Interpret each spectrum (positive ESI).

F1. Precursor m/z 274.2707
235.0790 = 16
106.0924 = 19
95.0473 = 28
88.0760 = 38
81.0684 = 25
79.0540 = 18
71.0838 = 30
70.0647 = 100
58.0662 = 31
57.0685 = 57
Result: Ion formula C16H36NO2+; adduct and structure open. It comes off at 2.0 min.
Annotated peaks: 81.0684 = C6H9+ (loss of C10H27NO2) | 79.0540 = C6H7+ (loss of C10H29NO2) | 71.0838 = C5H11+ | 57.0685 = C4H9+

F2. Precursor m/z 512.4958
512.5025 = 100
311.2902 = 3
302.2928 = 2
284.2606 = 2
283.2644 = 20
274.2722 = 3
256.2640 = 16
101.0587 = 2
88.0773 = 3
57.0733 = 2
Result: Ion formula C32H66NO3+; adduct and structure open. It comes off at 3.2 min.
Annotated peaks: 512.5025 = C32H66NO3+ precursor | 283.2644 = C18H35O2+ | 274.2722 = C16H36NO2+ | 256.2640 = C16H34NO+ | 101.0587 = C5H9O2+

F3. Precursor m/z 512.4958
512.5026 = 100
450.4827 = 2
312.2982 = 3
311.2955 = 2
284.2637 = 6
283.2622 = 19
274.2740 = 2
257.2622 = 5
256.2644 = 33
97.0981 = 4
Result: Ion formula C32H66NO3+; adduct and structure open. It comes off at 3.3 min.
Annotated peaks: 512.5026 = C32H66NO3+ precursor | 311.2955 = C20H39O2+ | 283.2622 = C18H35O2+ | 274.2740 = C16H36NO2+ | 256.2644 = C16H34NO+

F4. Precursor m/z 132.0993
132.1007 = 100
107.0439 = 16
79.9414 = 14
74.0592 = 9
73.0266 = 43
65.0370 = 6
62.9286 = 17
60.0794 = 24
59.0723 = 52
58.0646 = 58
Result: Likely formula C6H13NO2 ([M+H]+, ion C6H14NO2+). It comes off at 4.2 min.
Possible structures for C6H13NO2 [M+H]+ (probability): 11% Alanine betaine, CC(C(=O)[O-])[N+](C)(C)C | 89% none of these
Annotated peaks: 132.1007 = C6H14NO2+ precursor | 74.0592 = C3H8NO+ (loss of C3H6O) | 73.0266 = C3H5O2+ (loss of C3H9N) | 65.0370 = C5H5+ (loss of CH9NO2) | 60.0794 = C3H10N+ (loss of C3H4O2) | 58.0646 = C3H8N+ (loss of C3H6O2)

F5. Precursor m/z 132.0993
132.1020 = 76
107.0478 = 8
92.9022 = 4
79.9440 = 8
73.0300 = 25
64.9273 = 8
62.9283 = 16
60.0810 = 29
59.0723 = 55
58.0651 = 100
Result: Likely formula C6H13NO2 ([M+H]+, ion C6H14NO2+). It comes off at 4.1 min.
Possible structures for C6H13NO2 [M+H]+ (probability): 11% Alanine betaine, CC(C(=O)[O-])[N+](C)(C)C | 89% none of these
Annotated peaks: 132.1020 = C6H14NO2+ precursor | 60.0810 = C3H10N+ (loss of C3H4O2) | 58.0651 = C3H8N+ (loss of C3H6O2)

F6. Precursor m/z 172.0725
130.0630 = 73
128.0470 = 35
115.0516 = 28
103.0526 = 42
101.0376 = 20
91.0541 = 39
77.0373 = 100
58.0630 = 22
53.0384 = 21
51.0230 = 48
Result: Ion formula C9H11NNaO+; adduct and structure open. This ion alone may not settle the call. It comes off at 1.7 min.
Annotated peaks: 130.0630 = C7H9NNa+ (loss of C2H2O) | 128.0470 = C7H7NNa+ (loss of C2H4O) | 101.0376 = C8H5+ (loss of CH6NNaO) | 91.0541 = C7H7+ (loss of C2H4NNaO) | 53.0384 = C4H5+ (loss of C5H6NNaO) | 51.0230 = C4H3+ (loss of C5H8NNaO)

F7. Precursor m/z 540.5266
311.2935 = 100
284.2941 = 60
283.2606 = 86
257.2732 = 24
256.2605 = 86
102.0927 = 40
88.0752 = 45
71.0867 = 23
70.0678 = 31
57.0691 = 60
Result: Ion formula C34H70NO3+; adduct and structure open. It comes off at 4.0 min.
Annotated peaks: 311.2935 = C20H39O2+ | 284.2941 = C18H38NO+ | 283.2606 = C18H35O2+ | 256.2605 = C16H34NO+ | 88.0752 = C4H10NO+ | 71.0867 = C5H11+ | 57.0691 = C4H9+

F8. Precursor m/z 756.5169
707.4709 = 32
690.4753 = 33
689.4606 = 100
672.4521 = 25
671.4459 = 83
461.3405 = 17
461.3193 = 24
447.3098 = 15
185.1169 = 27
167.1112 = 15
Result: Ion formula C41H74NO11+; adduct and structure open. It comes off at 3.1 min.
Annotated peaks: 707.4709 = C40H67O10+ (loss of CH7NO) | 690.4753 = C36H68NO11+ (loss of C5H6) | 689.4606 = C40H65O9+ (loss of CH9NO2) | 671.4459 = C40H63O8+ (loss of CH11NO3) | 447.3098 = C27H43O5+ | 185.1169 = C10H17O3+

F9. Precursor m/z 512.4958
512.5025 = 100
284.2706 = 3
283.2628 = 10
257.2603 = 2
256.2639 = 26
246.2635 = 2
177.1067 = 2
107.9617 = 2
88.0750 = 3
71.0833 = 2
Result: Ion formula C32H66NO3+; adduct and structure open. It comes off at 3.3 min.
Annotated peaks: 512.5025 = C32H66NO3+ precursor | 283.2628 = C18H35O2+ | 256.2639 = C16H34NO+ | 88.0750 = C4H10NO+

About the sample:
Organism: Antarctic bacteria
Instrument: Agilent QTOF
Treatment: sodium nitroprusside (SNP)
Dataset: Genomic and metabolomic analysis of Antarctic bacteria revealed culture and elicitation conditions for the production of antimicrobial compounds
